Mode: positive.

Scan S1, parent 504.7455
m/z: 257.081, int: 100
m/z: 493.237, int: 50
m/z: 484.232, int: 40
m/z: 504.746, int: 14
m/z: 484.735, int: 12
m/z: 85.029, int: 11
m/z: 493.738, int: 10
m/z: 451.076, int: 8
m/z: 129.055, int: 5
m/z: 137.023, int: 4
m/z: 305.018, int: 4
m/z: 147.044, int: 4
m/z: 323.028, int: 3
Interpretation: Unknown. Retention time: 5.6 min.

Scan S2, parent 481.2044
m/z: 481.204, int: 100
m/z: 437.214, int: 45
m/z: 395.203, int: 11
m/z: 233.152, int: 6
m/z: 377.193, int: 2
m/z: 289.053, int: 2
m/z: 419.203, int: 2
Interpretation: Ion C22H34NaO10+, likely [M+Na]+ of C22H34O10; structure open. Retention time: 5.1 min.
Possible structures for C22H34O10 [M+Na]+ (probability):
  CC1=CC(=O)CC(C)(C)C1CCC(C)OC1OC(COC(=O)CC(=O)O)C(O)C(O)C1O, p=0.35
  other, p=0.65

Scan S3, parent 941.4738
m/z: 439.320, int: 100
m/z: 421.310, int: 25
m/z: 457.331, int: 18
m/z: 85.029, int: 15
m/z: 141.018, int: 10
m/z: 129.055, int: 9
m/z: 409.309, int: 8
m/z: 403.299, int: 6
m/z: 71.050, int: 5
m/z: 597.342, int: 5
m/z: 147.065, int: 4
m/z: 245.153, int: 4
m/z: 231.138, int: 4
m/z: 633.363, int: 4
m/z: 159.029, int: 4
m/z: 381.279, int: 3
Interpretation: Peaks explained: 439.320 C29H43O3+, 421.310 C29H41O2+. Ion C47H73O19+, likely [M+H]+ of C47H72O19; structure open. Retention time: 5.5 min.
Possible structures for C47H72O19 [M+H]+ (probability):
  CC1OC(OC2C(O)C(C(=O)O)OC(OC3CCC4(C)C(CCC5(C)C4CC=C4C6CC(C)(C)C(O)CC6C(=O)CC45C)C3(C)C=O)C2OC2OC(CO)C(O)C(O)C2O)C(O)C(O)C1O, p=0.13
  other, p=0.87

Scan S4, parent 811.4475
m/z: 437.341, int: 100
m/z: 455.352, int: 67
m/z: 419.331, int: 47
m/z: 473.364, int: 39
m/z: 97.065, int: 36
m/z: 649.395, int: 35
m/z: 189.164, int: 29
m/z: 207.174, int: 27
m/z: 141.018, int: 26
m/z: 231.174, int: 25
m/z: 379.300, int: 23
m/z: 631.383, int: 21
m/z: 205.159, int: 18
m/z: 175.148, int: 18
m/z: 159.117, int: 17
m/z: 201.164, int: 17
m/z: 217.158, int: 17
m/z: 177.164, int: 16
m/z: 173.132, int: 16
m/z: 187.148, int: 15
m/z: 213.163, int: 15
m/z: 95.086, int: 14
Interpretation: Ion C42H67O15+, likely [M+H]+ of C42H66O15; structure open. Retention time: 5.0 min.
Possible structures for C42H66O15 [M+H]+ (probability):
  Azukisaponin III, CC1(C(=O)O)CCC2(C)CCC3(C)C(=CCC4C5(C)CCC(OC6OC(C(=O)O)C(O)C(O)C6OC6OC(CO)C(O)C(O)C6O)C(C)(CO)C5CCC43C)C2C1, p=0.12
  other, p=0.88

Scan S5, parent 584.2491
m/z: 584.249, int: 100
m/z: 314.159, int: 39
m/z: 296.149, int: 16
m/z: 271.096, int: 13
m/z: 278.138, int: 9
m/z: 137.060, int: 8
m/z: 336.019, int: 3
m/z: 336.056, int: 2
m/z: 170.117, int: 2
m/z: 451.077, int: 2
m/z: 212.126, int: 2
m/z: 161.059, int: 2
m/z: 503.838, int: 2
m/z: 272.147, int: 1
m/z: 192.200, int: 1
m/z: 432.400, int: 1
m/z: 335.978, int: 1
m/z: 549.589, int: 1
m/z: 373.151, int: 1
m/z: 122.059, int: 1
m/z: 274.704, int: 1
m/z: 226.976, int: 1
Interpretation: Not annotated. Retention time: 5.4 min.

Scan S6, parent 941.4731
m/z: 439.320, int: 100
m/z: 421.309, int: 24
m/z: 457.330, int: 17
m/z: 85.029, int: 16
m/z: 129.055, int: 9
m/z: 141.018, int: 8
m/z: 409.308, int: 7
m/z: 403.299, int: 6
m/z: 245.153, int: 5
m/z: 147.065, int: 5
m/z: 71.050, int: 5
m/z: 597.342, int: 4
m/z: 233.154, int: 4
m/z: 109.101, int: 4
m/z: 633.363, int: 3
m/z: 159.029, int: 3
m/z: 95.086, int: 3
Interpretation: Ion C47H73O19+, likely [M+H]+ of C47H72O19; structure open. Retention time: 5.6 min.
Possible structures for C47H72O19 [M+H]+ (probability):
  CC1OC(OC2C(O)C(C(=O)O)OC(OC3CCC4(C)C(CCC5(C)C4CC=C4C6CC(C)(C)C(O)CC6C(=O)CC45C)C3(C)C=O)C2OC2OC(CO)C(O)C(O)C2O)C(O)C(O)C1O, p=0.13
  other, p=0.87

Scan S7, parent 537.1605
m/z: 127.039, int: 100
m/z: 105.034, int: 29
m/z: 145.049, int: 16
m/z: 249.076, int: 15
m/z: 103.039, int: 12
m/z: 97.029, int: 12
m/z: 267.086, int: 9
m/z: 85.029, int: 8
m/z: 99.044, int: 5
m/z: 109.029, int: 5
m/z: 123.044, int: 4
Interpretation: Composition C25H29O13+; not identified further. Likely class: Benzene and substituted derivatives. Retention time: 5.3 min.

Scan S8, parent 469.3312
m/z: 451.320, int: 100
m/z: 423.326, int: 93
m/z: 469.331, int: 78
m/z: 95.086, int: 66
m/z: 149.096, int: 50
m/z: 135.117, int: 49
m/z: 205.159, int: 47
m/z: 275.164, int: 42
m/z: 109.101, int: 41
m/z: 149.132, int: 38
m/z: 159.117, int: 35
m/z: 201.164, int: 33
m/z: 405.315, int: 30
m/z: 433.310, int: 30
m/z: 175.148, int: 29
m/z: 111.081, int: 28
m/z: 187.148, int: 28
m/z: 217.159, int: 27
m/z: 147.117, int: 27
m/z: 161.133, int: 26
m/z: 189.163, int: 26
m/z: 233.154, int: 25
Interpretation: Composition C30H45O4+; not identified further. Likely class: Prenol lipids. May be an in-source fragment. Retention time: 5.5 min.

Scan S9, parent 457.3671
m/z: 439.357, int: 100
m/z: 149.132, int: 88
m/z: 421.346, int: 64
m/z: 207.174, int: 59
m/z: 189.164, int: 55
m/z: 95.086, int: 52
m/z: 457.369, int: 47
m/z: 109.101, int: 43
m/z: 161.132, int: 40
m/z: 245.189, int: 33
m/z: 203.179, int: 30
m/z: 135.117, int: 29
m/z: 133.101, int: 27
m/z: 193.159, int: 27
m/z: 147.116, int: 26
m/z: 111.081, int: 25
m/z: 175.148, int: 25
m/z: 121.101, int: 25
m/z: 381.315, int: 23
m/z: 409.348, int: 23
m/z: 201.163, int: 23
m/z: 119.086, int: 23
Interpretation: Level 3: related to the [M+H-H2O]+ ion of Protopanaxadiol, CC(C)=CCCC(C)(O)C1CCC2(C)C1C(O)CC1C3(C)CCC(O)C(C)(C)C3CCC12C, with +O -H2 (+13.9793 Da). 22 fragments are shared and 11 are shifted. That gives C30H49O3+. The scaffold is a hypothesis. Retention time: 5.6 min.

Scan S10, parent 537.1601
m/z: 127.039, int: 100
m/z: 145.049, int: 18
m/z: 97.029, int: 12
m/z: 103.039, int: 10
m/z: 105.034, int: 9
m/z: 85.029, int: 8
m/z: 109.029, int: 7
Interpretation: Fragments: 145.049 C6H9O4+, 127.039 C6H7O3+, 105.034 C7H5O+, 103.039 C4H7O3+, 97.029 C5H5O2+, 85.029 C4H5O2+. Composition C25H29O13+; not identified further. Likely class: Benzene and substituted derivatives. Retention time: 5.5 min.

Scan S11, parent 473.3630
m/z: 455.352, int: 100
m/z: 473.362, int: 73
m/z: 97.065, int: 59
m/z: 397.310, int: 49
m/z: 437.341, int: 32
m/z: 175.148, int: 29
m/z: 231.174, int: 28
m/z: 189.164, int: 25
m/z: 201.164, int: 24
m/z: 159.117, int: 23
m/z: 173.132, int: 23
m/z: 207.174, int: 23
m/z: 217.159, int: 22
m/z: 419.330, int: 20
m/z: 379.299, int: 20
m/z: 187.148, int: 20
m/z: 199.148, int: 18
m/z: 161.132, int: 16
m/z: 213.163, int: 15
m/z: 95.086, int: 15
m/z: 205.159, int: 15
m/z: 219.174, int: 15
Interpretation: Composition C30H49O4+; not identified further. Retention time: 5.0 min.

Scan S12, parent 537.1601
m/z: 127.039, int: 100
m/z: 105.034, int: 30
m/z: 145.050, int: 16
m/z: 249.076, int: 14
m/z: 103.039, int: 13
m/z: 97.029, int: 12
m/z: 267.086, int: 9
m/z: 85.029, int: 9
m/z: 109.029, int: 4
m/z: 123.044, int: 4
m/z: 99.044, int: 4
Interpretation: Composition C25H29O13+; not identified further. Likely class: Benzene and substituted derivatives. Retention time: 5.3 min.

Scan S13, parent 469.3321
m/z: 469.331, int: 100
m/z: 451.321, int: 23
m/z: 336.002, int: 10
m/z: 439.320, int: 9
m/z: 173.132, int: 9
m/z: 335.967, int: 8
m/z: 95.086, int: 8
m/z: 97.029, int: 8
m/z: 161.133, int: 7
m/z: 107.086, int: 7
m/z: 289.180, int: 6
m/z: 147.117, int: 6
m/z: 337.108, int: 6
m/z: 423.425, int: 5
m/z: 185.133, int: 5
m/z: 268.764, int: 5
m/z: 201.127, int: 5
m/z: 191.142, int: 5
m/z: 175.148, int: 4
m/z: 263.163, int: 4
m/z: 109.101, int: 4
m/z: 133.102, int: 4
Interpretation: Composition C30H45O4+; not identified further. Retention time: 5.2 min.
Possible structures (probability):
  Glabrolide, CC12CC(OC1=O)C1(C)CCC3(C)C(=CC(=O)C4C5(C)CCC(O)C(C)(C)C5CCC43C)C1C2 as [M+H]+, p=0.07
  24-Hydroxyglycyrrhetic acid, CC1(C(=O)O)CCC2(C)CCC3(C)C(=CC(=O)C4C5(C)CCC(O)C(C)(CO)C5CCC43C)C2C1 as [M+H-H2O]+, p=0.05
  other, p=0.88

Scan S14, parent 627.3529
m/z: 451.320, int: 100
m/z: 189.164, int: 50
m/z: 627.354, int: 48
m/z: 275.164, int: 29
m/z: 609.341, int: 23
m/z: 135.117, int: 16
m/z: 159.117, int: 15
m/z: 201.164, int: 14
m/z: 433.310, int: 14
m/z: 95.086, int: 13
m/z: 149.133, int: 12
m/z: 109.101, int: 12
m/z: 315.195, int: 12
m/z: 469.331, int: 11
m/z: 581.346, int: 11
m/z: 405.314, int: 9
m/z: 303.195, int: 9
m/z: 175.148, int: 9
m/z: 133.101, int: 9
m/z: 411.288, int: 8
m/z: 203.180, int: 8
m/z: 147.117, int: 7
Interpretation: Fragment formulas: 609.341 C36H49O8+, 451.320 C30H43O3+, 275.164 C17H23O3+, 189.164 C14H21+. Composition C36H51O9+; not identified further. Retention time: 5.5 min.

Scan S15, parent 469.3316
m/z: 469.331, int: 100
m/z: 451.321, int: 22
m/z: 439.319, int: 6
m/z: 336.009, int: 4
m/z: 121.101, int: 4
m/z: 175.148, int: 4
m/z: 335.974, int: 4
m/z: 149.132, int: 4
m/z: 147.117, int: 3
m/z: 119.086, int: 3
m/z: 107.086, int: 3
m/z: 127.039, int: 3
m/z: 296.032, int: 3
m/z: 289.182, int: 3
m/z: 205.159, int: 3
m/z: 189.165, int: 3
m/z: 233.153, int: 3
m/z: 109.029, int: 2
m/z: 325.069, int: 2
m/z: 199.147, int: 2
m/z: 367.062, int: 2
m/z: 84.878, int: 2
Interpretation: Assigned ions: 451.321 C30H43O3+, 439.319 C29H43O3+, 175.148 C13H19+, 149.132 C11H17+, 147.117 C11H15+, 121.101 C9H13+. Composition C30H45O4+; not identified further. May be an in-source fragment. Retention time: 5.1 min.

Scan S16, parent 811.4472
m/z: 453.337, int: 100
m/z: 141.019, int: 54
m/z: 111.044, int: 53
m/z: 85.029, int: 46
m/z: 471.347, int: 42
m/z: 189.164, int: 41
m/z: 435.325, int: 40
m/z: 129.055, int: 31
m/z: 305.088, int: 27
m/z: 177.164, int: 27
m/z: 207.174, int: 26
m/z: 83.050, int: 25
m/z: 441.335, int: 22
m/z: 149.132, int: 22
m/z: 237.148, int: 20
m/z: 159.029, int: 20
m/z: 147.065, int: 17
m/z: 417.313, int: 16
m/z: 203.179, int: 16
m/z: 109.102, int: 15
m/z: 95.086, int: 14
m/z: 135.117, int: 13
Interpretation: Ion C42H67O15+, likely [M+H]+ of C42H66O15; structure open. Retention time: 5.2 min.

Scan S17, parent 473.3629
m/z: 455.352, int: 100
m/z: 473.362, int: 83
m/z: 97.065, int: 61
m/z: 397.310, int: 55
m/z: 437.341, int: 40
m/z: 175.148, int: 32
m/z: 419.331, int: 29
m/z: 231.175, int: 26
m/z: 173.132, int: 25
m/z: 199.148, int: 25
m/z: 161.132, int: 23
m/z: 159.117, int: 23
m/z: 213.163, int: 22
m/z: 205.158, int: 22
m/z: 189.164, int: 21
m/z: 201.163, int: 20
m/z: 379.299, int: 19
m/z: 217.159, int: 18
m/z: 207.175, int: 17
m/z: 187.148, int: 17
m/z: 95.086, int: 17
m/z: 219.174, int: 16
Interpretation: Main product ions: 455.352 C30H47O3+, 97.065 C6H9O+. Composition C30H49O4+; not identified further. Retention time: 5.1 min.

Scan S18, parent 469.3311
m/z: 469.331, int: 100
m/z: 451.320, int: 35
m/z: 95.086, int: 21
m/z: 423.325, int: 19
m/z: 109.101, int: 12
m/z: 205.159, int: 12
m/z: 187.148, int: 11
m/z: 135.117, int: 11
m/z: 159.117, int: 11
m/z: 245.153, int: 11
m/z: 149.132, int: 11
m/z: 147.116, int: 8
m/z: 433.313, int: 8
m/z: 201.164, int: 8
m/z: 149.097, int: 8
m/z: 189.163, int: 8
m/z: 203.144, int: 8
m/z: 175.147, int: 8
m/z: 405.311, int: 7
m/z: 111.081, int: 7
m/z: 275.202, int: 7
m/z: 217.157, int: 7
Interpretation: Fragments: 451.320 C30H43O3+, 95.086 C7H11+. Composition C30H45O4+; not identified further. May be an in-source fragment. Retention time: 5.5 min.

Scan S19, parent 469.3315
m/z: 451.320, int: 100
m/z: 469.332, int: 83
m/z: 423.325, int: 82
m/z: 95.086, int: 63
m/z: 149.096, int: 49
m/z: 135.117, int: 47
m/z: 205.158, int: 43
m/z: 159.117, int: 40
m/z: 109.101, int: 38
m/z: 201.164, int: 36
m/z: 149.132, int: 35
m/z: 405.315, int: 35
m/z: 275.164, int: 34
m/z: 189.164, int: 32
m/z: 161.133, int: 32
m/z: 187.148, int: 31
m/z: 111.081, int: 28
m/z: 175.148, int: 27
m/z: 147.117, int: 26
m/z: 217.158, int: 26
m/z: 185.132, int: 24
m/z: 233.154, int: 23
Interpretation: Composition C30H45O4+; not identified further. Likely class: Prenol lipids. May be an in-source fragment. Retention time: 5.4 min.

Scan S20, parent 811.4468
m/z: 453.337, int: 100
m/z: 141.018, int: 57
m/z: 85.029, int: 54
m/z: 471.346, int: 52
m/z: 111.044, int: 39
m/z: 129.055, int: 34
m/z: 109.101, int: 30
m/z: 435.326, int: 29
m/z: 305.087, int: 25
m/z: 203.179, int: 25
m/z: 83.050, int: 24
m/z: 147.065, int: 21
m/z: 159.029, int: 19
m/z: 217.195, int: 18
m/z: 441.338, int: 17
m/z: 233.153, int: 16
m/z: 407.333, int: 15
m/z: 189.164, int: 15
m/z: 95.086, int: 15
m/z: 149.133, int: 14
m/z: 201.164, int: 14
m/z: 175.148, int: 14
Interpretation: Ion C42H67O15+, likely [M+H]+ of C42H66O15; structure open. Retention time: 5.6 min.

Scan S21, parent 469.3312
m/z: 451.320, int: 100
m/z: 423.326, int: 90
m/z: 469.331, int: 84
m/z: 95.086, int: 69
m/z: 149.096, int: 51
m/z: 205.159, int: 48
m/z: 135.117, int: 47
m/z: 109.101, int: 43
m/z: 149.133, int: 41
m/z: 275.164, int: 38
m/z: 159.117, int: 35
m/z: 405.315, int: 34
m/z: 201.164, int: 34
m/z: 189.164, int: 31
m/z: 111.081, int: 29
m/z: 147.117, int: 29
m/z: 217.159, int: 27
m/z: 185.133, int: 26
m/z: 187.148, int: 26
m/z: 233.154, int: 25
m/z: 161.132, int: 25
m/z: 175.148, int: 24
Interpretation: Composition C30H45O4+; not identified further. Likely class: Prenol lipids. May be an in-source fragment. Retention time: 5.5 min.

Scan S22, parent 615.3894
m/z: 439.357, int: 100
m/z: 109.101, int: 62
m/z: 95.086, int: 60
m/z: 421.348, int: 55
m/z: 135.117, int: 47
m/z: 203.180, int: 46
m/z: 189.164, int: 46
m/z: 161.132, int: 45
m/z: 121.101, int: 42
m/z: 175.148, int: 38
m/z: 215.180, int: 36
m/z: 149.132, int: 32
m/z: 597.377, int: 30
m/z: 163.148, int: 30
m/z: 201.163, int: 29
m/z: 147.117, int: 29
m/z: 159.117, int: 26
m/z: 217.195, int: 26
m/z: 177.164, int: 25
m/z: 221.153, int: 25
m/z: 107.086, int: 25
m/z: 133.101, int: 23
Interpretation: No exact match. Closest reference: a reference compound, CC(=O)OCC1(C)C(OC(C)=O)CCC2(C)CC3CCC4C(=CC(=O)C5C(C)(C)C(OC(C)=O)CCC45C)CC3(C)CC21 ([M+H]+ 599.3942), shifted by +15.9949 (+O). (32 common, 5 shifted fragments) Likely C36H54O8, observed as [M+H]+. Likely change: an extra oxygen (hydroxylated or oxidized form). The formula is firmer than the structure. Retention time: 5.6 min.

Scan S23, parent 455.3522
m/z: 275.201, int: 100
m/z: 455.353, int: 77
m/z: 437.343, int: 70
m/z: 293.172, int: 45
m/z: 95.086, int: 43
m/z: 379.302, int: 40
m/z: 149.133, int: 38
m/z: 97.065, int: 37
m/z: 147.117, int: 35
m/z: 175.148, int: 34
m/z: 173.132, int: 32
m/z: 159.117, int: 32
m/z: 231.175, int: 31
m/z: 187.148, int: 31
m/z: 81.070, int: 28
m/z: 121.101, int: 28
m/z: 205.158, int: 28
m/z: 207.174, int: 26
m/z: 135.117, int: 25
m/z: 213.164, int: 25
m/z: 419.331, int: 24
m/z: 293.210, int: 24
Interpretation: Composition C30H47O3+; not identified further. May be an in-source fragment. Retention time: 5.1 min.

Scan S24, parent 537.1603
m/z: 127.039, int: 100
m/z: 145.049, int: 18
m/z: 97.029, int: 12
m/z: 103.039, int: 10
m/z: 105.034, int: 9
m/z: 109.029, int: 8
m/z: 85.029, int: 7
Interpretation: Main product ions: 145.049 C6H9O4+, 127.039 C6H7O3+. Composition C25H29O13+; not identified further. Likely class: Benzene and substituted derivatives. Retention time: 5.5 min.

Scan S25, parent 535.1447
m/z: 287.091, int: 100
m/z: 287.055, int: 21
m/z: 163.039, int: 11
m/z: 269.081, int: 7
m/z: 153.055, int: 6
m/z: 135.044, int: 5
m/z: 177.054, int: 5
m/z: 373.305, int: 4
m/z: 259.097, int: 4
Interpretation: Fragment formulas: 287.091 C16H15O5+, 287.055 C15H11O6+, 269.081 C16H13O4+, 163.039 C9H7O3+. Ion C25H27O13+, likely [M+H]+ of C25H26O13; structure open. Likely class: Isoflavonoids. Retention time: 5.1 min.

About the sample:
Source: Trifolium repens
MS platform: Orbitrap Fusion
Study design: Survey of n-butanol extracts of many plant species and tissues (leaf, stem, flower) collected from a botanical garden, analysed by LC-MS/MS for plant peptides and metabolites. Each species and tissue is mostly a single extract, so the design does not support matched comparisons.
Setting: botanical garden, adult live plants
Data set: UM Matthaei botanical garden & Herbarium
Tags: Plant peptides
